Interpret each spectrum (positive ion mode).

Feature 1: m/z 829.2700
119.0494:10[C8H7O+] 145.0303:33 147.0440:100[C9H7O2+] 177.0546:82[C10H9O3+] 178.0586:12 221.0805:18[C12H13O4+] 251.0917:17[C13H15O5+] 319.0804:10[C16H15O7+] 397.1285:13[C22H21O7+] 569.1659:13[C29H29O12+]
The ion is C44H45O16+. (p = 0.99). It comes off at 4.2 min.

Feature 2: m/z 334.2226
83.0504:13 101.0601:77[C5H9O2+] 111.0443:100[C6H7O2+] 129.0563:67 135.1168:49[C10H15+] 147.0651:60[C6H11O4+] 153.1274:68[C10H17O+] 171.1379:61[C10H19O2+] 281.1747:30[C16H25O4+ (2 H2O + NH3 lost)] 299.1848:28[C16H27O5+ (H2O + NH3 lost)]
Likely formula C16H28O6 ([M+NH4]+, ion C16H32NO6+). (p = 0.99). It comes off at 4.3 min.
Ranked candidates for C16H28O6 [M+NH4]+: O=C(O)CCCCCCCCCOC(=O)CCCCC(=O)O (in silico) (17%) | other (83%)

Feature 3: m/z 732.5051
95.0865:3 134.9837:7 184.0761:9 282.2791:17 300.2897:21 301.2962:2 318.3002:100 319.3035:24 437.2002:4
Unknown. It comes off at 4.9 min.

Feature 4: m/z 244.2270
83.0861:100[C6H11+] 87.0446:51[C4H7O2+] 95.0860:22[C7H11+] 101.0601:31[C5H9O2+] 109.1015:16[C8H13+] 172.0967:28 186.1124:22 226.2168:12[C14H28NO+ (H2O lost)] 227.2005:37[C14H27O2+ (NH3 lost)] 244.2269:42[C14H30NO2+ precursor]
The ion is C14H30NO2+. (p = 0.99). It comes off at 5.0 min.

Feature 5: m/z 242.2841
81.0705:9 83.0861:46[C6H11+] 95.0861:13 97.1027:4 107.0871:3 109.1014:9 121.1026:4 123.1171:6 227.2043:7 242.2841:100[C16H36N+ precursor]
The ion is C16H36N+. Class: Organonitrogen compounds. (p = 0.91). It comes off at 5.0 min.

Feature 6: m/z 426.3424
85.1018:19[C6H13+] 89.0602:100[C4H9O2+] 90.0645:5 133.0860:58[C6H13O3+] 171.1768:4 177.1121:19[C8H17O4+] 215.2011:10[C13H27O2+] 283.1750:18[C12H27O7+] 409.3158:22[C21H45O7+ (NH3 lost)] 410.3214:9
Likely formula C21H44O7 ([M+NH4]+, ion C21H48NO7+). Class: Organooxygen compounds. (p = 0.98). It comes off at 5.1 min.
Ranked candidates for C21H44O7 [M+NH4]+: CCCCCCCCCOCCOCCOCCOCCOCCOCCO (49%) | other (51%)

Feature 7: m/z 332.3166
81.0705:9[C6H9+] 85.1019:7[C6H13+] 88.0772:7 95.0860:12[C7H11+] 109.1016:8[C8H13+] 123.1184:5 161.0600:11 284.2946:35[C18H38NO+ (CH4O2 lost)] 285.3026:8 332.3156:100[C19H42NO3+ precursor]
The ion is C19H42NO3+. (p = 0.94). It comes off at 5.1 min.

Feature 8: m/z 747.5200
81.0705:38[C6H9+] 83.0861:17[C6H11+] 85.1017:16[C6H13+] 95.0861:42[C7H11+] 109.1015:24[C8H13+] 184.0735:15[C9H12O4+•] 421.2314:15 575.5031:100[C37H67O4+] 576.5062:53 577.5166:32
Likely formula C40H75O10P ([M+H]+, ion C40H76O10P+). Class: Glycerophospholipids. (p = 0.97). It comes off at 5.3 min.

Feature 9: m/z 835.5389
81.0705:37[C6H9+] 83.0870:11 85.1017:12[C6H13+] 95.0861:42[C7H11+] 109.1015:20[C8H13+] 227.2007:11[C14H27O2+] 341.2724:12 437.2066:11 575.5031:100[C37H67O4+] 576.5060:50
Likely formula C43H79O13P ([M+H]+, ion C43H80O13P+). (p = 0.96). It comes off at 5.3 min.

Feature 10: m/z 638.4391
81.0705:17[C6H9+] 83.0862:21[C6H11+] 85.1018:13[C6H13+] 95.0860:19[C7H11+] 109.1014:12[C8H13+] 149.1324:23[C11H17+] 167.1432:17[C11H19O+] 241.1796:27[C14H25O3+] 497.4202:100[C30H57O5+] 498.4238:45
The ion is C32H65NO9P+. (p = 1.00). It comes off at 5.6 min.

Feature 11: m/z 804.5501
81.0704:12[C6H9+] 86.0970:45[C5H12N+] 89.0602:33 95.0860:12[C7H11+] 133.0860:18 146.9817:100[C2H5NaO4P+] 621.4847:41 622.4883:21 745.4769:21[C41H71NaO8P+ (C3H9N lost)] 804.5498:21[C44H80NNaO8P+ precursor]
Ion formula probably C44H80NNaO8P+. (p = 0.78). It comes off at 5.7 min.

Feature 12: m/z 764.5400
81.0705:25[C6H9+] 95.0860:29[C7H11+] 101.0714:71 101.1079:34 102.0919:18[C5H12NO+] 102.1282:32[C6H16N+] 103.0870:73 575.5028:100[C37H67O4+] 576.5070:44 577.5162:28
Level 4: C40H79NO10P+. It comes off at 6.0 min.

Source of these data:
Source: Zea mays
Mass spectrometer: Q-Exactive
Health: infected
Method: Q-Exactive LC-MS/MS
Project: 3D-Maize I
Repository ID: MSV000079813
